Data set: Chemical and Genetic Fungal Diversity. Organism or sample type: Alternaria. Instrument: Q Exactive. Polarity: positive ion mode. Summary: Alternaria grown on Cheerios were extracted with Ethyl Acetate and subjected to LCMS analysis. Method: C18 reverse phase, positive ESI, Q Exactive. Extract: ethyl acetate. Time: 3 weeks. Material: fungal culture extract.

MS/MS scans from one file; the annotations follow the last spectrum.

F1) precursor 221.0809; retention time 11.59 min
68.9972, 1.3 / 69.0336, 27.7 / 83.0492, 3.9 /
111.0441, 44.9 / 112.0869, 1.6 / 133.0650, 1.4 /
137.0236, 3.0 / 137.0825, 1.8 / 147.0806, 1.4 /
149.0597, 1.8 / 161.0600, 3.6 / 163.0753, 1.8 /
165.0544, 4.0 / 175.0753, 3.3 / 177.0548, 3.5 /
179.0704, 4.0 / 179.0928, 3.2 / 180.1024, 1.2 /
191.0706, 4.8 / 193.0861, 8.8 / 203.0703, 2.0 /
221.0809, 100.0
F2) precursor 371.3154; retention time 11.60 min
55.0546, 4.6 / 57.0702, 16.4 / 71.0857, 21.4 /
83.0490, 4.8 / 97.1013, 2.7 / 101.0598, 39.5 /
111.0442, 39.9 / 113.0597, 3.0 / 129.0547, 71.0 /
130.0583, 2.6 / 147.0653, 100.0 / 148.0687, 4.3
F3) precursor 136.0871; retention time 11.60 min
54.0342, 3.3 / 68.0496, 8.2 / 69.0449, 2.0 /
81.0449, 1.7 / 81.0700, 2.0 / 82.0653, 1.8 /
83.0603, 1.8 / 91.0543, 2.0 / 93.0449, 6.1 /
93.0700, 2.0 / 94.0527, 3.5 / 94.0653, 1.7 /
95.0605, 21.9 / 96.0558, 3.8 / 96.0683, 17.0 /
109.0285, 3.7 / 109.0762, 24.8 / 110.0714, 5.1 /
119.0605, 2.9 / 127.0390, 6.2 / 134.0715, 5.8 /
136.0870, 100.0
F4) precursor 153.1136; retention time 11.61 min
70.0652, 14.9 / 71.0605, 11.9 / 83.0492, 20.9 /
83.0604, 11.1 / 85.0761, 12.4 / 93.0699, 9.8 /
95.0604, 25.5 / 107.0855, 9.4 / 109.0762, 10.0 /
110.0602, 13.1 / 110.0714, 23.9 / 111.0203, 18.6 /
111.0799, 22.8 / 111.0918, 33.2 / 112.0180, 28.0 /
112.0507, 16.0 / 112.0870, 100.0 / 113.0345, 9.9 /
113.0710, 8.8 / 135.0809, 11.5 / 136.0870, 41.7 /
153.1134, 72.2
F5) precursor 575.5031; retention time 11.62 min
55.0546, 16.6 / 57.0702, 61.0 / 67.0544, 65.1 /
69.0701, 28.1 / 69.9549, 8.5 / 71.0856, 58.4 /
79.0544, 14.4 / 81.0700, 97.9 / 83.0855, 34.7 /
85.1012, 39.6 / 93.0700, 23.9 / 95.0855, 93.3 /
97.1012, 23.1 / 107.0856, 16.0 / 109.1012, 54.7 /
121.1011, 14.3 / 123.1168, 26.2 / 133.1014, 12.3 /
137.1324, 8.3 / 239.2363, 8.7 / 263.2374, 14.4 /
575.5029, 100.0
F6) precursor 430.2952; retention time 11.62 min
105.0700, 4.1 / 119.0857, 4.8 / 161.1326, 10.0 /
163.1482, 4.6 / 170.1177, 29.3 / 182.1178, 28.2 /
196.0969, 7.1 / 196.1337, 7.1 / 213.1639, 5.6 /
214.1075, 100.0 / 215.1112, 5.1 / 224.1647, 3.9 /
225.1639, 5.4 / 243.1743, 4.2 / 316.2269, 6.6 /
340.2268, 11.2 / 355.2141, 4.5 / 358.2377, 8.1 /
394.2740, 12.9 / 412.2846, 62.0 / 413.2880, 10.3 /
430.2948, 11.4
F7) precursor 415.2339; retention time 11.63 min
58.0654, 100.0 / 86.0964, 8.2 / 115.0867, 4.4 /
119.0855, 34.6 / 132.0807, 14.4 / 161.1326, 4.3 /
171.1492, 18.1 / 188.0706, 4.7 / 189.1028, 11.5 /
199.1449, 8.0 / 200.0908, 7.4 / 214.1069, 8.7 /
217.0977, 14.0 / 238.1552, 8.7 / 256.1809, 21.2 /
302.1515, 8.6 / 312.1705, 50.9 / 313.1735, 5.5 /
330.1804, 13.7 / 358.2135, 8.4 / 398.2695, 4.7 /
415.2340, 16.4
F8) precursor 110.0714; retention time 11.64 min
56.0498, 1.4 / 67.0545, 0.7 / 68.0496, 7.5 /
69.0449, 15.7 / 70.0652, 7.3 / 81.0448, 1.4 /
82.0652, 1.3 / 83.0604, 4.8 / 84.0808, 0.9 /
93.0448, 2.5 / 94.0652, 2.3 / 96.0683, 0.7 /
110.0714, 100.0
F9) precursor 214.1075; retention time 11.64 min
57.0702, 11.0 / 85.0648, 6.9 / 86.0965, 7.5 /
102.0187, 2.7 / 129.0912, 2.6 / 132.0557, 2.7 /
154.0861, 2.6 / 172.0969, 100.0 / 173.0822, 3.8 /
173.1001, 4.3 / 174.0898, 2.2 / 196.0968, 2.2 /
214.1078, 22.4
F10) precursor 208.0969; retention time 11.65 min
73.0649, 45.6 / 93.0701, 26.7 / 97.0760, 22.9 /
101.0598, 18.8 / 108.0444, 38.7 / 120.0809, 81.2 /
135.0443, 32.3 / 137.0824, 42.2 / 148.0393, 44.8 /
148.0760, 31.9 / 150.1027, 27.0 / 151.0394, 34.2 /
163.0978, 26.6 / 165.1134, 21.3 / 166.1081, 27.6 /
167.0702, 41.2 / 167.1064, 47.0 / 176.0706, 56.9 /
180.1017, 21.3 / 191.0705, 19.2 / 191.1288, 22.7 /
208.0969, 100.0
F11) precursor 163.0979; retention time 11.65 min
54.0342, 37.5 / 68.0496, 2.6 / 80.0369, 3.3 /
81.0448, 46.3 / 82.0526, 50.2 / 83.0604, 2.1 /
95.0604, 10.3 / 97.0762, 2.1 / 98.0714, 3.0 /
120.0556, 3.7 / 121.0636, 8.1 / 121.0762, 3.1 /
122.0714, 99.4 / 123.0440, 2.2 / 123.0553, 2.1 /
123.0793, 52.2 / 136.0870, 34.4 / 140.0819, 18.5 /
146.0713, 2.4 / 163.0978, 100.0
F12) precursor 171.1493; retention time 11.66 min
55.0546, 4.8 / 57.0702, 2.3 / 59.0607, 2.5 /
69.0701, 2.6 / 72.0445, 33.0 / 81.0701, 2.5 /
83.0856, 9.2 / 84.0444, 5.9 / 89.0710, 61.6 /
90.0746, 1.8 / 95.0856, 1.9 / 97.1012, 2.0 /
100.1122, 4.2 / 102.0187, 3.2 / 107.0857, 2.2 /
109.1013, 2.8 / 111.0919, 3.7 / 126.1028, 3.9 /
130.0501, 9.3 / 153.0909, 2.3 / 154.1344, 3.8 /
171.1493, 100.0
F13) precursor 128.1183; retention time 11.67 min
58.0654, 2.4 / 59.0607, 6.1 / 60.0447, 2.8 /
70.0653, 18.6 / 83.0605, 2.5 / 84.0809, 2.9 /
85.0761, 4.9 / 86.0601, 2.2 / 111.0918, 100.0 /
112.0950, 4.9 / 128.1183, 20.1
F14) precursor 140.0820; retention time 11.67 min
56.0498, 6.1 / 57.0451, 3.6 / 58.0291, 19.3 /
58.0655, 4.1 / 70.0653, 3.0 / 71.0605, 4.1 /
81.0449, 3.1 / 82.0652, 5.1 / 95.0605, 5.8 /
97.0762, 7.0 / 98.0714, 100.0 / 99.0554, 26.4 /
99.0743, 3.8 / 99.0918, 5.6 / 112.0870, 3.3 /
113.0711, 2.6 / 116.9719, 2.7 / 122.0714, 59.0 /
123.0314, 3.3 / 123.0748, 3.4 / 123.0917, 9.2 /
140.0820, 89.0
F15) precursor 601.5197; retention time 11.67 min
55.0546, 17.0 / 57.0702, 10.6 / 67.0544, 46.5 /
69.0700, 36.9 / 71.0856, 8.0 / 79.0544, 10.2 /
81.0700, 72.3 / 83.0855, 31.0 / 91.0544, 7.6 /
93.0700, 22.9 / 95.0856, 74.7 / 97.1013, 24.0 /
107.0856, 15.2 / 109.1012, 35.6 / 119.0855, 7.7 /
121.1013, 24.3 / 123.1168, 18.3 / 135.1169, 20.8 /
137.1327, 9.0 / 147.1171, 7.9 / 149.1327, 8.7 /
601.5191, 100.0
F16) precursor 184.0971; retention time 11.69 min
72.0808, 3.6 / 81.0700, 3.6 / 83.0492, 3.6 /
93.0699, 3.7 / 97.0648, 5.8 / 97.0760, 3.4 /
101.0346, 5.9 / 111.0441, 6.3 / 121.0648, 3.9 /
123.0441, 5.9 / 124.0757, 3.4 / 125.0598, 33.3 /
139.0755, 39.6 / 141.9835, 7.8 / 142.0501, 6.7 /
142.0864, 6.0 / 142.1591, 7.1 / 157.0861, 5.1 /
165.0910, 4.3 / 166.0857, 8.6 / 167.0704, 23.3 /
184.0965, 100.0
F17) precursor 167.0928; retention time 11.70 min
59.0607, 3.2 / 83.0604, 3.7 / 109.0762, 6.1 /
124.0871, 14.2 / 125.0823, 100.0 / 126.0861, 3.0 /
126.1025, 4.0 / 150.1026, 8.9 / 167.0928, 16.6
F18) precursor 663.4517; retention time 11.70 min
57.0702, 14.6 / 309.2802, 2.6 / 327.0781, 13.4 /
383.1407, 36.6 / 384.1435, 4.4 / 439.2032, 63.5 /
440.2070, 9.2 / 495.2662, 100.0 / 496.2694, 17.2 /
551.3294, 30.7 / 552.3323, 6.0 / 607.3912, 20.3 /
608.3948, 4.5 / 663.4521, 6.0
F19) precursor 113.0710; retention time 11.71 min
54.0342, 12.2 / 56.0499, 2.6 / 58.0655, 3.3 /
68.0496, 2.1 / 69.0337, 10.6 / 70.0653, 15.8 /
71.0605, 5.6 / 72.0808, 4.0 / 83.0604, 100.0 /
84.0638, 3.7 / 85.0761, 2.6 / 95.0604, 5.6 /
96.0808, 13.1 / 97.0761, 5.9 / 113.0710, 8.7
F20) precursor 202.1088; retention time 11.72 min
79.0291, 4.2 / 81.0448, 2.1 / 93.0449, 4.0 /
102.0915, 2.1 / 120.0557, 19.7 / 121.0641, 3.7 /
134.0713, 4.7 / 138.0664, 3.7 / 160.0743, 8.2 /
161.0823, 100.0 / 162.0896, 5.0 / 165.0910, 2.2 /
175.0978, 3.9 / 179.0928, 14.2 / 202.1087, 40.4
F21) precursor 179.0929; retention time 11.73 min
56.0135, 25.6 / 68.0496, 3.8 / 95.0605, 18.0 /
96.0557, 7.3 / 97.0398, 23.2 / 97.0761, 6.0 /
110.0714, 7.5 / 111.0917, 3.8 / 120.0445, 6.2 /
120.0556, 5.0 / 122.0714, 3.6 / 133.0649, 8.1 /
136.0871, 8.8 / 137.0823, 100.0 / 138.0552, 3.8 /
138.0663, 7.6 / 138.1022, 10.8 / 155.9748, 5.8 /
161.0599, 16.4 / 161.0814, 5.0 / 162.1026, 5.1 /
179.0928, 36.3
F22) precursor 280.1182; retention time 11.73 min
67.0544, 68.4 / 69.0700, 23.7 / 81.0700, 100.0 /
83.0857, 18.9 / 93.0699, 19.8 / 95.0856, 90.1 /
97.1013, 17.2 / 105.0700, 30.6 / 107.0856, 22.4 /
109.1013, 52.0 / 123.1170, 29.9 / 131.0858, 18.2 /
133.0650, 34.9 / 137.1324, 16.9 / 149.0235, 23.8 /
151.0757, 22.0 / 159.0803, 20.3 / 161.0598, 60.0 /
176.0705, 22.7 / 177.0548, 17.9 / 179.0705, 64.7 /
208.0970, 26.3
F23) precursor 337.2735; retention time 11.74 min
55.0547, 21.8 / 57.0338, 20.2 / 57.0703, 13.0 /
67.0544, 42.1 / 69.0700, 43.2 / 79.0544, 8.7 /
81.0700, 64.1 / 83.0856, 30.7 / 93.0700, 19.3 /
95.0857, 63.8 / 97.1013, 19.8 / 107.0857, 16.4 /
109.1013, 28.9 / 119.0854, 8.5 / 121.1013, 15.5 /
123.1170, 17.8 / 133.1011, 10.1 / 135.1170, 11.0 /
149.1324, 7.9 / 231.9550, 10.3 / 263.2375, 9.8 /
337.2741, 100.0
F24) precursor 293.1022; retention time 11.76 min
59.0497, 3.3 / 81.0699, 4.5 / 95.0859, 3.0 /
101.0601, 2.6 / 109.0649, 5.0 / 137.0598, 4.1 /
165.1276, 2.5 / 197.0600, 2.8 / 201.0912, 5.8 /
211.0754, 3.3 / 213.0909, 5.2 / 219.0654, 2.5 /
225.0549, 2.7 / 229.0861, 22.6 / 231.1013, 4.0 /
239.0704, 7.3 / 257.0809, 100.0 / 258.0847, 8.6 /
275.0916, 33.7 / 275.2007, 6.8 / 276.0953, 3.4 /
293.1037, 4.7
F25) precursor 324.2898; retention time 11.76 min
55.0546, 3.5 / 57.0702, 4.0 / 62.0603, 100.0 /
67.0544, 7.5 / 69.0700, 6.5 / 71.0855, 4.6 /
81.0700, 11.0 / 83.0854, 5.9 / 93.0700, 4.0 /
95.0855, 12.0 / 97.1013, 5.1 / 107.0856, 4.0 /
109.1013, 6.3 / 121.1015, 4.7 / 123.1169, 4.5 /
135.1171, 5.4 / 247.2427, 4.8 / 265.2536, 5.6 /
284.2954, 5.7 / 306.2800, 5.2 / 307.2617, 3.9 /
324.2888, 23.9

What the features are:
F1 (221.0809): Ion formula C12H13O4+; adduct and structure open.
Peak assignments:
69.0336: C4H5O+
83.0492: C5H7O+
111.0441: C6H7O2+
137.0236: C7H5O3+
161.0600: C10H9O2+
165.0544: C9H9O3+
175.0753: C11H11O2+
177.0548: C10H9O3+
179.0704: C10H11O3+
191.0706: C11H11O3+
193.0861: C11H13O3+
203.0703: C12H11O3+
221.0809: C12H13O4+ precursor
F2 (371.3154): Level 2: Di(2-ethylhexyl) adipate | C22H42O4 | [M+H]+ | CCCCC(CC)COC(=O)CCCCC(=O)OCC(CC)CCCC.
Peak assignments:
55.0546: C4H7+
57.0702: C4H9+ from *CCCC
71.0857: C5H11+
101.0598: C5H9O2+
111.0442: C6H7O2+
129.0547: C6H9O3+
147.0653: C6H11O4+
F3 (136.0871): Ion formula C7H10N3+; adduct and structure open.
Peak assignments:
54.0342: C3H4N+
68.0496: C4H6N+
69.0449: C3H5N2+
81.0449: C4H5N2+
81.0700: C6H9+
82.0653: C5H8N+
83.0603: C4H7N2+
93.0449: C5H5N2+
94.0527: C5H6N2+•
94.0653: C6H8N+
95.0605: C5H7N2+
96.0558: C4H6N3+
109.0762: C6H9N2+
110.0714: C5H8N3+
119.0605: C7H7N2+
136.0870: C7H10N3+ precursor
F4 (153.1136): Ion formula C7H13N4+; adduct and structure open.
Peak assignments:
70.0652: C4H8N+
71.0605: C3H7N2+
83.0604: C4H7N2+
85.0761: C4H9N2+
95.0604: C5H7N2+
109.0762: C6H9N2+
110.0714: C5H8N3+
111.0918: C6H11N2+
112.0870: C5H10N3+
136.0870: C7H10N3+
153.1134: C7H13N4+ precursor
F5 (575.5031): Likely formula C37H68O5 ([M+H-H2O]+, ion C37H67O4+).
Peak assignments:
55.0546: C4H7+
57.0702: C4H9+
67.0544: C5H7+
69.0701: C5H9+
71.0856: C5H11+
79.0544: C6H7+
81.0700: C6H9+
83.0855: C6H11+
85.1012: C6H13+
93.0700: C7H9+
95.0855: C7H11+
97.1012: C7H13+
107.0856: C8H11+
109.1012: C8H13+
123.1168: C9H15+
133.1014: C10H13+
137.1324: C10H17+
239.2363: C16H31O+
263.2374: C18H31O+
575.5029: C37H67O4+ precursor
F6 (430.2952): [M+H]+ of C26H39NO4; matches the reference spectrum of CCC(C)c1c(O)c(C(=O)C2C3C(C)CC(C)CC3C=CC2C2(C)OC2C)c(O)n1C.
Peak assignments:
105.0700: C8H9+
119.0857: C9H11+
161.1326: C12H17+
163.1482: C12H19+
170.1177: C9H16NO2+ from *c1c(O)c(C(C)CC)n(C)c1O
182.1178: C10H16NO2+
196.0969: C10H14NO3+ from *C(=O)c1c(O)c(C(C)CC)n(C)c1O
196.1337: C11H18NO2+
213.1639: C16H21+
214.1075: C10H16NO4+
224.1647: C13H22NO2+
225.1639: C17H21+
243.1743: C17H23O+
316.2269: C20H30NO2+
340.2268: C22H30NO2+
358.2377: C22H32NO3+ from *C1C=CC2CC(C)CC(C)C2C1C(=O)c1c(O)c(C(C)CC)n(C)c1O
394.2740: C26H36NO2+
412.2846: C26H38NO3+
430.2948: C26H40NO4+ precursor
F7 (415.2339): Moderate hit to Tentoxin, C1(=O)C(CC(C)C)NC(=O)C(C)N(C)C(=O)CNC(=O)C(=Cc2ccccc2)N1C; C22H30N4O4 as [M+H]+. The formula is firmer than the structure.
Peak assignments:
58.0654: C3H8N+
86.0964: C5H12N+
115.0867: C5H11N2O+
132.0807: C9H10N+
171.1492: C9H19N2O+
188.0706: C11H10NO2+
189.1028: C11H13N2O+
199.1449: C10H19N2O2+
217.0977: C12H13N2O2+
238.1552: C12H20N3O2+
256.1809: C16H22N3+
312.1705: C18H22N3O2+
330.1804: C18H24N3O3+
358.2135: C20H28N3O3+
415.2340: C22H31N4O4+ precursor
F8 (110.0714): Ion formula C5H8N3+; adduct and structure open.
Peak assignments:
56.0498: C3H6N+
68.0496: C4H6N+
69.0449: C3H5N2+
70.0652: C4H8N+
81.0448: C4H5N2+
83.0604: C4H7N2+
93.0448: C5H5N2+
110.0714: C5H8N3+ precursor
F9 (214.1075): Ion formula C10H16NO4+; adduct and structure open.
Peak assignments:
57.0702: C4H9+
85.0648: C5H9O+
86.0965: C5H12N+
172.0969: C8H14NO3+
214.1078: C10H16NO4+ precursor
F10 (208.0969): Ion formula C11H14NO3+; adduct and structure open.
Peak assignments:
73.0649: C4H9O+
93.0701: C7H9+
101.0598: C5H9O2+
108.0444: C6H6NO+
120.0809: C8H10N+
135.0443: C8H7O2+
148.0393: C8H6NO2+
148.0760: C9H10NO+
151.0394: C8H7O3+
167.0702: C9H11O3+
176.0706: C10H10NO2+
180.1017: C10H14NO2+
191.0705: C11H11O3+
208.0969: C11H14NO3+ precursor
F11 (163.0979): Ion formula C8H11N4+; adduct and structure open.
Peak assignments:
54.0342: C3H4N+
81.0448: C4H5N2+
95.0604: C5H7N2+
122.0714: C6H8N3+
123.0793: C6H9N3+•
136.0870: C7H10N3+
163.0978: C8H11N4+ precursor
F12 (171.1493): Likely formula C9H18N2O ([M+H]+, ion C9H19N2O+).
Structure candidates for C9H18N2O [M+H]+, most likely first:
3-Cyclohexyl-1,1-dimethylurea, CN(C)C(=O)NC1CCCCC1 14%
something else 86%
Peak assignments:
55.0546: C4H7+
59.0607: C2H7N2+
69.0701: C5H9+
72.0445: C3H6NO+
81.0701: C6H9+
83.0856: C6H11+
84.0444: C4H6NO+
89.0710: C3H9N2O+
100.1122: C6H14N+
109.1013: C8H13+
111.0919: C6H11N2+
171.1493: C9H19N2O+ precursor
F13 (128.1183): Ion formula C6H14N3+; adduct and structure open.
Structure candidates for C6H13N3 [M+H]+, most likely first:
(2-methyl-1,4,5,6-tetrahydropyrimidin-6-yl)methanamine, CC1=NCCC(CN)N1 12%
3-(3-aminopropylamino)propanenitrile, N#CCCNCCCN 6%
something else 82%
Peak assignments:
59.0607: C2H7N2+
70.0653: C4H8N+
85.0761: C4H9N2+
111.0918: C6H11N2+
128.1183: C6H14N3+ precursor
F14 (140.0820): Ion formula C6H10N3O+; adduct and structure open.
Peak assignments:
56.0498: C3H6N+
58.0291: C2H4NO+
58.0655: C3H8N+
71.0605: C3H7N2+
82.0652: C5H8N+
95.0605: C5H7N2+
97.0762: C5H9N2+
98.0714: C4H8N3+
99.0554: C4H7N2O+
122.0714: C6H8N3+
140.0820: C6H10N3O+ precursor
F15 (601.5197): Ion formula C39H69O4+; adduct and structure open. Class: Glycerolipids.
Peak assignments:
55.0546: C4H7+
57.0702: C4H9+
67.0544: C5H7+
69.0700: C5H9+
71.0856: C5H11+
79.0544: C6H7+
81.0700: C6H9+
83.0855: C6H11+
91.0544: C7H7+
93.0700: C7H9+
95.0856: C7H11+
97.1013: C7H13+
107.0856: C8H11+
109.1012: C8H13+
119.0855: C9H11+
123.1168: C9H15+
135.1169: C10H15+
137.1327: C10H17+
147.1171: C11H15+
149.1327: C11H17+
601.5191: C39H69O4+ precursor
F16 (184.0971): Ion formula C9H14NO3+; adduct and structure open.
Peak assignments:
72.0808: C4H10N+
81.0700: C6H9+
83.0492: C5H7O+
93.0699: C7H9+
97.0648: C6H9O+
111.0441: C6H7O2+
121.0648: C8H9O+
123.0441: C7H7O2+
124.0757: C7H10NO+
125.0598: C7H9O2+
139.0755: C8H11O2+
142.0501: C6H8NO3+
142.0864: C7H12NO2+
157.0861: C8H13O3+
166.0857: C9H12NO2+
167.0704: C9H11O3+
184.0965: C9H14NO3+ precursor
F17 (167.0928): Likely formula C7H10N4O ([M+H]+, ion C7H11N4O+). Class: Organonitrogen compounds.
Structure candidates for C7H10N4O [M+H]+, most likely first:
CC(=O)Nc1nc(C)nc(C)n1 (in silico) 6%
CC(=O)Nc1nnc(C)c(C)n1 (in silico) 5%
N-[6-(methylamino)pyrimidin-4-yl]acetamide, CNc1cc(NC(C)=O)ncn1 4%
something else 85%
Peak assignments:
109.0762: C6H9N2+
124.0871: C6H10N3+
125.0823: C5H9N4+
167.0928: C7H11N4O+ precursor
F18 (663.4517): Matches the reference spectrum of Tris(2,4-di-tert-butylphenyl)phosphate. Formula C42H63O4P, ion [M+H]+, structure CC(C)(C)c1ccc(OP(=O)(Oc2ccc(C(C)(C)C)cc2C(C)(C)C)Oc2ccc(C(C)(C)C)cc2C(C)(C)C)c(C(C)(C)C)c1.
Peak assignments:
327.0781: C18H16O4P+
383.1407: C22H24O4P+
439.2032: C26H32O4P+
495.2662: C30H40O4P+
551.3294: C34H48O4P+
607.3912: C38H56O4P+
663.4521: C42H64O4P+ precursor
F19 (113.0710): Ion formula C5H9N2O+; adduct and structure open.
Peak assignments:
54.0342: C3H4N+
69.0337: C4H5O+
70.0653: C4H8N+
71.0605: C3H7N2+
83.0604: C4H7N2+
95.0604: C5H7N2+
113.0710: C5H9N2O+ precursor
F20 (202.1088): Ion formula C10H12N5+; adduct and structure open.
Peak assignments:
79.0291: C4H3N2+
120.0557: C6H6N3+
134.0713: C7H8N3+
161.0823: C8H9N4+
202.1087: C10H12N5+ precursor
F21 (179.0929): Ion formula C8H11N4O+; adduct and structure open.
Structure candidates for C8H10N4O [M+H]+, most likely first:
5-methyl-3-[(5-methylpyrazol-1-yl)methyl]-1,2,4-oxadiazole, Cc1nc(Cn2nccc2C)no1 15%
5-methyl-3-[(3-methylpyrazol-1-yl)methyl]-1,2,4-oxadiazole, Cc1ccn(Cc2noc(C)n2)n1 5%
something else 80%
Peak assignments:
56.0135: C2H2NO+
95.0605: C5H7N2+
96.0557: C4H6N3+
97.0398: C4H5N2O+
97.0761: C5H9N2+
110.0714: C5H8N3+
120.0445: C7H6NO+
120.0556: C6H6N3+
136.0871: C7H10N3+
137.0823: C6H9N4+
138.0663: C6H8N3O+
161.0814: C8H9N4+
179.0928: C8H11N4O+ precursor
F22 (280.1182): Ion formula probably C14H18NO5+.
Structure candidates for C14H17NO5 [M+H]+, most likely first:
C=C1C(O)C2(C(=O)N1OC)C(=CCC)C=CC(=O)C2O 21%
something else 79%
Peak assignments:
67.0544: C5H7+
69.0700: C5H9+
81.0700: C6H9+
83.0857: C6H11+
93.0699: C7H9+
95.0856: C7H11+
97.1013: C7H13+
105.0700: C8H9+
107.0856: C8H11+
109.1013: C8H13+
123.1170: C9H15+
131.0858: C10H11+
133.0650: C9H9O+
149.0235: C8H5O3+
151.0757: C9H11O2+
159.0803: C11H11O+
161.0598: C10H9O2+
176.0705: C10H10NO2+
177.0548: C10H9O3+
179.0705: C10H11O3+
208.0970: C11H14NO3+
F23 (337.2735): Ion formula C21H37O3+; adduct and structure open.
Peak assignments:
55.0547: C4H7+
57.0338: C3H5O+
57.0703: C4H9+
67.0544: C5H7+
69.0700: C5H9+
79.0544: C6H7+
81.0700: C6H9+
83.0856: C6H11+
93.0700: C7H9+
95.0857: C7H11+
97.1013: C7H13+
107.0857: C8H11+
109.1013: C8H13+
119.0854: C9H11+
123.1170: C9H15+
133.1011: C10H13+
135.1170: C10H15+
149.1324: C11H17+
263.2375: C18H31O+
337.2741: C21H37O3+ precursor
F24 (293.1022): [M+H]+ of C15H16O6. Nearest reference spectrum Altenuene, COc1cc(O)c2c(c1)C1=CC(O)C(O)CC1(C)OC2=O; the fit is partial, so an isomer is as likely.
Peak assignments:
197.0600: C13H9O2+
201.0912: C13H13O2+
211.0754: C14H11O2+
213.0909: C14H13O2+
225.0549: C14H9O3+
229.0861: C14H13O3+
231.1013: C14H15O3+
239.0704: C15H11O3+
257.0809: C15H13O4+
275.0916: C15H15O5+
293.1037: C15H17O6+ precursor
F25 (324.2898): Lipid NAE 18:2 (C20H37NO2, [M+H]+); chains and positions are not fixed.
Peak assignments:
62.0603: C2H8NO+
67.0544: C5H7+
69.0700: C5H9+
71.0855: C5H11+
81.0700: C6H9+
83.0854: C6H11+
95.0855: C7H11+
97.1013: C7H13+
109.1013: C8H13+
123.1169: C9H15+
135.1171: C10H15+
247.2427: C18H31+
265.2536: C18H33O+
306.2800: C20H36NO+
324.2888: C20H38NO2+ precursor
